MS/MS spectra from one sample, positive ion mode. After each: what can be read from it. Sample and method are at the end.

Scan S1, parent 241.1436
241.1418/169 C13H21O4+ (precursor) | 225.0761/91 |
223.1330/220 C13H19O3+ | 207.1381/411 |
205.1228/156 C13H17O2+ | 167.1067/111 C10H15O2+ |
165.0911/95 C10H13O2+ | 163.1119/133 C11H15O+ |
161.0963/107 C11H13O+ | 149.0962/446 C10H13O+ |
143.1069/129 C8H15O2+ | 141.0911/98 C8H13O2+ |
137.0961/132 C9H13O+ | 135.0806/155 C9H11O+ |
127.0757/143 C7H11O2+ | 125.0963/140 C8H13O+ |
123.0808/222 C8H11O+ | 121.1015/122 C9H13+ |
121.0651/91 C8H9O+ | 119.0858/99 C9H11+ |
109.0652/207 C7H9O+ | 107.0860/171 C8H11+ |
101.0603/188 C5H9O2+ | 99.0810/130 C6H11O+ |
99.0446/999 C5H7O2+ | 95.0497/151 C6H7O+ |
93.0704/89 C7H9+ | 71.0499/229 C4H7O+
ID: Composition C13H21O4+; not identified further. RT 2.5 min.

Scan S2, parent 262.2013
228.1675/183 | 227.1641/999 C13H23O3+ |
210.1570/110 | 209.1536/695 C13H21O2+ |
192.1464/34 | 191.1430/195 C13H19O+ |
173.1325/98 C13H17+ | 169.1223/113 C10H17O2+ |
167.1430/69 C11H19O+ | 152.1151/39 |
151.1118/307 C10H15O+ | 149.1325/94 C11H17+ |
133.1012/86 C10H13+ | 128.1152/81 |
127.1119/822 C8H15O+ | 127.0755/92 C7H11O2+ |
125.0963/33 | 123.0806/188 C8H11O+ |
121.1014/73 C9H13+ | 110.1048/89 |
109.1015/932 C8H13+ | 107.0859/48 C8H11+ |
99.0809/110 C6H11O+ | 99.0445/85 C5H7O2+ |
95.0860/47 C7H11+ | 93.0704/42 C7H9+ |
85.0654/77 C5H9O+ | 71.0498/94 C4H7O+
ID: Ion C13H28NO4+, likely [M+NH4]+ of C13H24O4; structure open. RT 2.8 min.
Ranked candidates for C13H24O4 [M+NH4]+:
- CC(=O)CCC(O)C1(C)CCC(C(C)(C)O)O1: 0.11
- not listed: 0.89

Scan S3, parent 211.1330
211.1330/58 C12H19O3+ (precursor) | 194.1154/64 |
193.9299/38 | 188.9247/24 |
187.9169/38 | 175.1121/39 |
170.1258/24 | 169.1224/238 C10H17O2+ |
153.0912/167 C9H13O2+ | 151.1119/106 C10H15O+ |
149.0598/52 C9H9O2+ | 136.0840/24 |
135.0806/199 C9H11O+ | 133.1013/64 C10H13+ |
123.0808/35 | 111.0808/39 |
109.1016/30 | 109.0652/229 C7H9O+ |
107.0859/58 C8H11+ | 105.0704/25 |
105.0338/29 | 100.0479/62 |
99.0446/999 C5H7O2+ | 95.0860/56 C7H11+ |
95.0497/354 C6H7O+ | 93.0704/82 C7H9+ |
88.0763/25 | 71.0499/117 C4H7O+
ID: Composition C12H19O3+; not identified further. RT 2.3 min.

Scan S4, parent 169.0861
169.0861/93 C9H13O3+ (precursor) | 153.0912/38 |
151.0755/160 C9H11O2+ | 135.0807/83 |
127.0756/42 C7H11O2+ | 125.1074/112 |
125.0963/151 C8H13O+ | 125.0600/51 C7H9O2+ |
124.1124/80 | 124.0840/87 |
123.0807/896 C8H11O+ | 111.0808/173 C7H11O+ |
111.0444/86 C6H7O2+ | 109.0652/175 C7H9O+ |
107.0860/182 C8H11+ | 105.0703/205 C8H9+ |
100.1125/60 | 97.1017/93 C7H13+ |
97.0654/40 | 96.0894/78 |
95.0861/999 C7H11+ | 93.0704/128 C7H9+ |
83.0862/51 C6H11+ | 81.0705/485 C6H9+ |
79.0549/384 C6H7+ | 67.0550/115 C5H7+ |
57.0344/50 C3H5O+ | 55.0551/56 C4H7+
ID: Composition C9H13O3+; not identified further. RT 2.4 min.

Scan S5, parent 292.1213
292.1212/166 C12H22NO5S+ (precursor) | 275.1140/37 |
274.1107/208 C12H20NO4S+ | 256.1002/36 |
228.1052/89 C11H18NO2S+ | 204.0773/52 |
203.0737/479 C9H15O3S+ | 175.0788/38 |
172.1049/37 | 171.1016/375 C9H15O3+ |
153.0911/232 C9H13O2+ | 135.0805/285 C9H11O+ |
132.0115/147 C4H6NO2S+ | 125.0963/63 C8H13O+ |
124.0230/35 | 123.0305/36 |
122.0273/999 C3H8NO2S+ | 117.0701/72 C9H9+ |
111.0444/65 C6H7O2+ | 107.0859/269 C8H11+ |
105.0009/67 C3H5O2S+ | 99.0809/303 C6H11O+ |
99.0445/143 C5H7O2+ | 93.0704/81 C7H9+ |
79.0549/65 C6H7+ | 76.0222/118 C2H6NS+ |
71.0862/186 C5H11+ | 67.0550/49 C5H7+
ID: Ion C12H22NO5S+, likely [M+H]+ of C12H21NO5S; structure open. Likely class: Carboxylic acids and derivatives. RT 2.8 min.

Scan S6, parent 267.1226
250.1156/146 | 249.1121/999 C14H17O4+ |
231.1379/81 | 231.1019/57 C14H15O3+ |
204.0781/53 | 191.1067/64 C12H15O2+ |
189.1274/124 C13H17O+ | 189.0912/63 C12H13O2+ |
187.0755/127 C12H11O2+ | 173.0963/69 C12H13O+ |
171.1169/91 C13H15+ | 167.1066/102 C10H15O2+ |
161.0963/59 C11H13O+ | 159.0805/162 C11H11O+ |
149.0962/100 C10H13O+ | 145.1012/73 C11H13+ |
141.0910/59 C8H13O2+ | 131.0857/149 C10H11+ |
127.0756/99 C7H11O2+ | 123.0807/66 C8H11O+ |
121.1013/66 C9H13+ | 109.0651/101 C7H9O+ |
107.0859/93 C8H11+ | 99.0445/261 C5H7O2+ |
95.0860/69 C7H11+ | 93.0704/91 C7H9+ |
83.0497/65 C5H7O+ | 81.0705/54 C6H9+
ID: Ion C14H19O5+, likely [M+H]+ of C14H18O5; structure open. RT 2.8 min.

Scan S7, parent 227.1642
209.1536/249 C13H21O2+ | 191.1430/137 C13H19O+ |
173.1325/108 C13H17+ | 169.1223/101 C10H17O2+ |
167.1430/63 C11H19O+ | 152.1151/58 |
151.1118/494 C10H15O+ | 149.1325/129 C11H17+ |
133.1013/123 C10H13+ | 127.1119/282 C8H15O+ |
127.0755/96 C7H11O2+ | 125.0963/67 C8H13O+ |
123.1171/49 C9H15+ | 123.0806/273 C8H11O+ |
121.1014/97 C9H13+ | 119.0858/50 C9H11+ |
110.1048/94 | 109.1015/999 C8H13+ |
107.0859/97 C8H11+ | 99.0809/207 C6H11O+ |
99.0445/138 C5H7O2+ | 97.0653/62 C6H9O+ |
95.0860/82 C7H11+ | 93.0704/93 C7H9+ |
85.0653/65 C5H9O+ | 81.0705/48 C6H9+ |
71.0498/159 C4H7O+ | 69.0342/48 C4H5O+
ID: Composition C13H23O3+; not identified further. RT 2.8 min.

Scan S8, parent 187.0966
187.0966/71 C9H15O4+ (precursor) | 170.1176/26 |
169.0860/81 C9H13O3+ | 153.0911/35 |
151.0755/205 C9H11O2+ | 141.0911/171 C8H13O2+ |
135.0806/22 | 125.0963/30 |
124.0840/106 | 123.0807/999 C8H11O+ |
107.0859/29 | 105.0703/135 C8H9+ |
96.0894/34 | 95.0860/407 C7H11+ |
82.0739/23 | 81.0705/294 C6H9+ |
79.0549/163 C6H7+ | 67.0550/24
ID: Composition C9H15O4+; not identified further. RT 2.4 min.

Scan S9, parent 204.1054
204.1053/634 C9H18NO2S+ (precursor) | 188.0822/136 |
187.0787/999 C9H15O2S+ | 169.0858/70 |
158.0998/350 C8H16NS+ | 141.0734/88 C8H13S+ |
133.1014/104 | 128.9507/89 |
123.1170/54 C9H15+ | 123.0807/58 C8H11O+ |
116.0532/79 C5H10NS+ | 115.0579/240 C6H11S+ |
109.0651/93 C7H9O+ | 105.0008/160 C3H5O2S+ |
101.1159/78 | 100.1125/899 C6H14N+ |
95.0860/69 C7H11+ | 86.9905/106 C3H3OS+ |
85.0653/92 C5H9O+ | 83.0861/105 C6H11+ |
81.0705/715 C6H9+ | 76.0222/108 C2H6NS+ |
73.0113/105 C3H5S+ | 71.0499/111 C4H7O+ |
67.0550/70 C5H7+ | 58.9958/247 C2H3S+ |
55.0550/112 C4H7+ | 55.0187/87 C3H3O+
ID: Ion C9H18NO2S+, likely [M+H]+ of C9H17NO2S; structure open. Likely class: Carboxylic acids and derivatives. RT 2.8 min.
Ranked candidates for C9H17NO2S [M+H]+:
- 2-pentyl-1,3-thiazolidine-4-carboxylic acid, CCCCCC1NC(C(=O)O)CS1: 0.27
- 2-pentan-2-yl-1,3-thiazolidine-4-carboxylic acid, CCCC(C)C1NC(C(=O)O)CS1: 0.12
- CC(C)CCC1NC(C(=O)O)CS1 (in silico): 0.04
- CCC(C)CC1NC(C(=O)O)CS1 (in silico): 0.03
- not listed: 0.54

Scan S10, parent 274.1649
241.1432/59 | 239.1278/90 C13H19O4+ |
229.9278/58 | 223.1332/73 |
216.1308/129 | 215.1279/999 C11H19O4+ |
211.1334/124 C12H19O3+ | 195.1378/87 C12H19O2+ |
193.1225/54 C12H17O2+ | 181.0859/62 C10H13O3+ |
165.0910/75 C10H13O2+ | 153.0911/104 C9H13O2+ |
141.0911/57 C8H13O2+ | 137.0961/92 C9H13O+ |
135.0804/61 C9H11O+ | 125.0963/90 C8H13O+ |
123.0807/82 C8H11O+ | 119.0858/121 C9H11+ |
111.0808/149 C7H11O+ | 109.1016/57 C8H13+ |
107.0860/92 C8H11+ | 101.0602/65 C5H9O2+ |
99.0445/115 C5H7O2+ | 97.1017/56 C7H13+ |
97.0653/71 C6H9O+ | 95.0496/93 C6H7O+ |
93.0704/57 C7H9+ | 55.0551/55 C4H7+
ID: Ion C13H24NO5+, likely [M+NH4]+ of C13H20O5; structure open. RT 2.6 min.

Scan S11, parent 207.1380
207.1380/93 C13H19O2+ (precursor) | 189.1275/45 C13H17O+ |
165.1274/30 | 151.1116/43 C10H15O+ |
151.0755/24 | 150.0995/130 |
149.0962/999 C10H13O+ | 149.0595/28 |
147.1169/65 C11H15+ | 143.9967/31 |
133.1012/60 C10H13+ | 131.0857/103 C10H11+ |
125.9864/33 | 123.0807/46 C8H11O+ |
121.1014/46 C9H13+ | 119.0857/30 |
109.0651/45 C7H9O+ | 107.0859/44 C8H11+ |
105.0703/31 | 99.0809/37 |
99.0445/63 C5H7O2+ | 93.0704/38 |
84.9603/127 | 83.0497/46 C5H7O+ |
81.0706/23 | 73.0655/87 C4H9O+ |
71.0498/25 | 69.0343/27
ID: Composition C13H19O2+; not identified further. May be an in-source fragment. RT 2.7 min.

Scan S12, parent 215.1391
198.1488/26 | 197.1285/32 |
180.1383/28 | 173.1366/47 |
173.1172/23 | 172.1332/409 C9H18NO2+ |
155.1259/111 | 155.1066/39 |
154.1227/999 C9H16NO+ | 138.0995/25 |
137.0962/219 C9H13O+ | 136.1122/33 |
119.0858/54 C9H11+ | 111.1172/24 |
111.0808/20 | 110.1048/22 |
109.1015/236 C8H13+ | 95.0860/46 C7H11+ |
93.0704/27 | 91.0547/24 |
69.0706/69 C5H9+ | 67.0550/75 C5H7+ |
56.0503/127 C3H6N+
ID: Ion C10H19N2O3+, likely [M+H]+ of C10H18N2O3; structure open. RT 2.5 min.
Ranked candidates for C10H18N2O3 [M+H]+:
- Dethiobiotin, CC1NC(=O)NC1CCCCCC(=O)O: 0.34
- 2-[1-[(carbamoylamino)methyl]cyclohexyl]acetic acid, NC(=O)NCC1(CC(=O)O)CCCCC1: 0.04
- not listed: 0.62

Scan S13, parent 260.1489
244.1261/45 | 243.1228/256 C12H19O5+ |
226.1156/56 | 225.1484/65 |
225.1121/342 C12H17O4+ | 208.1050/94 |
207.1380/192 | 207.1016/626 C12H15O3+ |
189.1273/60 | 189.0911/120 C12H13O2+ |
183.1016/181 C10H15O3+ | 180.1102/56 |
179.1067/380 C11H15O2+ | 165.0912/60 C10H13O2+ |
161.0961/173 C11H13O+ | 151.1118/49 C10H15O+ |
147.0805/63 C10H11O+ | 144.1101/92 |
143.1067/999 C8H15O2+ | 139.1118/48 C9H15O+ |
137.0961/63 C9H13O+ | 125.0963/366 C8H13O+ |
123.0807/59 C8H11O+ | 119.0858/65 C9H11+ |
107.0859/153 C8H11+ | 101.0602/52 C5H9O2+ |
99.0445/69 C5H7O2+ | 71.0498/52 C4H7O+
ID: Ion C12H22NO5+, likely [M+NH4]+ of C12H18O5; structure open. RT 2.8 min.

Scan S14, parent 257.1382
241.1073/174 C12H17O5+ | 223.1330/78 |
223.0970/70 C12H15O4+ | 205.0864/55 C12H13O3+ |
195.1020/84 C11H15O3+ | 183.1016/66 C10H15O3+ |
181.0864/89 C10H13O3+ | 177.0917/84 C11H13O2+ |
167.1072/60 C10H15O2+ | 166.0949/58 |
165.0911/377 C10H13O2+ | 163.0756/94 C10H11O2+ |
151.1121/61 C10H15O+ | 149.0964/74 C10H13O+ |
141.0912/54 C8H13O2+ | 138.0634/65 |
137.0598/999 C8H9O2+ | 135.0809/61 C9H11O+ |
133.0649/649 C9H9O+ | 123.0810/70 C8H11O+ |
111.0809/74 C7H11O+ | 105.0704/149 C8H9+ |
99.0446/195 C5H7O2+ | 95.0862/63 C7H11+ |
95.0500/54 C6H7O+ | 93.0706/57 C7H9+ |
81.0707/63 C6H9+ | 57.0344/68 C3H5O+
ID: Ion C13H21O5+, likely [M+H]+ of C13H20O5; structure open. RT 2.4 min.
Ranked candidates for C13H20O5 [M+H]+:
- 2-[4-(3-Hydroxypropyl)-2-methoxyphenoxy]-1,3-propanediol, COc1cc(CCCO)ccc1OC(CO)CO: 0.18
- not listed: 0.82

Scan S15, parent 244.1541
229.1072/371 | 227.1392/43 |
211.1326/67 | 211.0966/215 |
209.1285/113 | 209.1177/40 |
207.1380/61 | 193.0861/40 |
183.1017/441 C10H15O3+ | 169.0860/999 C9H13O3+ |
165.0910/126 C10H13O2+ | 149.0962/60 C10H13O+ |
146.1177/92 | 141.0910/74 C8H13O2+ |
125.0965/38 | 123.0808/60 C8H11O+ |
121.1015/55 C9H13+ | 121.0650/39 |
109.0651/50 C7H9O+ | 107.0859/43 C8H11+ |
101.0601/60 C5H9O2+ | 99.0445/76 C5H7O2+ |
97.0653/41 C6H9O+ | 95.0860/57 C7H11+ |
93.0704/37 | 86.0970/66 |
74.0971/217 | 72.0815/132
ID: Composition C12H22NO4+; not identified further. RT 2.6 min.

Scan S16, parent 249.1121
249.1122/999 C14H17O4+ (precursor) | 231.1016/65 C14H15O3+ |
221.1172/44 C13H17O3+ | 219.1017/30 C13H15O3+ |
216.0781/29 C13H12O3+• | 204.0783/99 C12H12O3+• |
199.0756/26 C13H11O2+ | 189.0910/87 C12H13O2+ |
188.0783/26 | 187.0755/189 C12H11O2+ |
175.0757/17 C11H11O2+ | 173.0600/26 C11H9O2+ |
171.0806/56 C12H11O+ | 170.0729/23 |
161.0962/65 C11H13O+ | 160.0838/32 |
159.0805/234 C11H11O+ | 157.0649/59 C11H9O+ |
145.0649/34 C10H9O+ | 144.0569/20 |
143.0856/27 C11H11+ | 141.0699/25 C11H9+ |
133.0649/21 C9H9O+ | 131.0857/140 C10H11+ |
129.0701/82 C10H9+ | 128.0623/24 C10H8+• |
117.0914/19 C6H13O2+ | 59.0500/239 C3H7O+
ID: Composition C14H17O4+; not identified further. RT 2.8 min.

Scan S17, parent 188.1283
171.1017/219 C9H15O3+ | 170.1177/828 C9H16NO2+ |
155.1069/139 | 154.0948/132 |
153.0911/999 C9H13O2+ | 152.1073/147 C9H14NO+ |
151.0759/163 | 142.1229/178 |
141.0913/163 C8H13O2+ | 135.0806/670 C9H11O+ |
127.1121/135 C8H15O+ | 125.0963/901 C8H13O+ |
124.1124/143 | 124.0841/297 |
123.0807/807 C8H11O+ | 121.9666/128 |
111.0809/552 C7H11O+ | 108.0895/138 |
107.0859/980 C8H11+ | 105.0702/207 C8H9+ |
97.1016/322 C7H13+ | 96.0895/179 |
95.0860/547 C7H11+ | 93.0704/466 C7H9+ |
83.0862/182 C6H11+ | 81.0705/333 C6H9+ |
79.0549/359 C6H7+ | 67.0551/141 C5H7+
ID: Composition C9H18NO3+; not identified further. RT 2.4 min.

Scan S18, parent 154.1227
154.1227/49 C9H16NO+ (precursor) | 149.9615/30 |
137.0961/35 | 131.9744/219 |
119.0857/25 | 113.9640/851 |
111.0809/52 C7H11O+ | 109.1016/367 C8H13+ |
109.0651/37 | 107.0859/33 |
97.0652/30 | 95.0860/103 C7H11+ |
95.0496/34 | 93.0704/58 C7H9+ |
91.0548/55 C7H7+ | 90.9482/107 |
85.0654/34 | 83.0861/89 C6H11+ |
81.0705/147 C6H9+ | 72.9378/368 |
71.0499/32 | 69.0706/22 |
67.0550/999 C5H7+ | 59.0500/47 C3H7O+ |
57.0343/26 | 56.0503/22 |
55.0551/132 C4H7+ | 51.9408/23
ID: Composition C9H16NO+; not identified further. RT 2.6 min.

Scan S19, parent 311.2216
259.1354/173 | 209.1172/912 C12H17O3+ |
191.1062/243 | 189.1275/267 |
167.1066/208 C10H15O2+ | 165.1276/278 C11H17O+ |
163.1117/212 C11H15O+ | 153.0911/171 C9H13O2+ |
151.1117/170 C10H15O+ | 151.0755/300 C9H11O2+ |
149.0962/328 C10H13O+ | 147.1168/220 C11H15+ |
133.1013/206 C10H13+ | 133.0861/195 |
127.1118/360 C8H15O+ | 125.0963/999 C8H13O+ |
125.0599/291 C7H9O2+ | 123.0807/351 C8H11O+ |
119.0858/179 C9H11+ | 109.0652/257 C7H9O+ |
107.0859/384 C8H11+ | 99.0445/249 C5H7O2+ |
95.0860/315 C7H11+ | 93.0704/256 C7H9+ |
89.0603/567 | 85.0653/184 C5H9O+ |
81.0705/190 C6H9+ | 69.0342/182 C4H5O+
ID: Ion C18H31O4+, likely [M+H]+ of C18H30O4; structure open. RT 2.8 min.

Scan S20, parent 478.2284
203.0707/125 C12H11O3+ | 195.0993/123 |
191.1066/127 C12H15O2+ | 169.0862/136 C9H13O3+ |
150.0761/130 C5H12NO4+ | 149.0962/335 C10H13O+ |
149.0598/342 C9H9O2+ | 145.0496/119 C6H9O4+ |
133.0861/120 C6H13O3+ | 133.0497/555 C5H9O4+ |
129.1023/514 | 127.0391/159 C6H7O3+ |
115.0393/999 C5H7O3+ | 107.0496/759 C7H7O+ |
102.0554/136 | 97.0289/628 C5H5O2+ |
91.8881/109 | 89.0602/151 C4H9O2+ |
87.0447/490 C4H7O2+ | 86.0970/288 |
85.0290/271 C4H5O2+ | 84.0814/382 |
84.0451/115 | 72.0815/147 |
70.0659/356 | 69.0342/381 C4H5O+ |
60.0452/221 | 56.0504/140
ID: Composition C21H36NO11+; not identified further. Likely class: Fatty Acyls. RT 2.6 min.

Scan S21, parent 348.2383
268.1623/180 | 268.1002/237 |
267.1592/999 C15H23O4+ | 250.1524/119 |
249.1486/519 C15H21O3+ | 237.1209/148 |
231.1380/143 C15H19O2+ | 215.0737/350 |
211.0967/123 | 209.1171/449 |
207.1381/102 | 202.0173/235 |
193.0863/122 | 191.1068/146 C12H15O2+ |
189.1275/146 C13H17O+ | 167.1067/123 C10H15O2+ |
165.0913/307 C10H13O2+ | 149.0962/131 C10H13O+ |
147.0805/208 C10H11O+ | 123.0808/155 C8H11O+ |
122.0272/530 | 119.0858/147 C9H11+ |
107.0859/111 C8H11+ | 101.0602/130 C5H9O2+ |
99.0445/171 C5H7O2+ | 95.0860/102 C7H11+ |
85.0654/112 C5H9O+ | 76.0222/149
ID: Ion C17H34NO6+, likely [M+NH4]+ of C17H30O6; structure open. RT 2.4 min.

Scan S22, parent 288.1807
253.1436/244 C14H21O4+ | 235.0967/159 |
227.1642/619 C13H23O3+ | 227.1277/190 C12H19O4+ |
225.1483/332 C13H21O3+ | 209.1536/999 C13H21O2+ |
209.1174/187 C12H17O3+ | 207.1380/536 C13H19O2+ |
191.1430/183 C13H19O+ | 167.1068/223 C10H15O2+ |
153.0910/187 C9H13O2+ | 151.1118/215 C10H15O+ |
149.0962/215 C10H13O+ | 143.1066/383 C8H15O2+ |
141.0911/411 C8H13O2+ | 137.0961/169 C9H13O+ |
133.1014/170 C10H13+ | 125.0962/324 C8H13O+ |
123.0806/415 C8H11O+ | 119.0859/160 C9H11+ |
109.0652/151 C7H9O+ | 107.0859/230 C8H11+ |
101.0601/228 C5H9O2+ | 99.0446/499 C5H7O2+ |
95.0860/228 C7H11+ | 95.0497/332 C6H7O+ |
81.0705/179 C6H9+ | 59.0499/376 C3H7O+
ID: Composition C14H26NO5+; not identified further. RT 2.8 min.

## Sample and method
Sample origin: Homo sapiens
Instrument: Q Exactive
Study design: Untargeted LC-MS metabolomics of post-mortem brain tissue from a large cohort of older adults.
Material: brain tissue
Study: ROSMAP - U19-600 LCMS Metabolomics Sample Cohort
Tags: brain
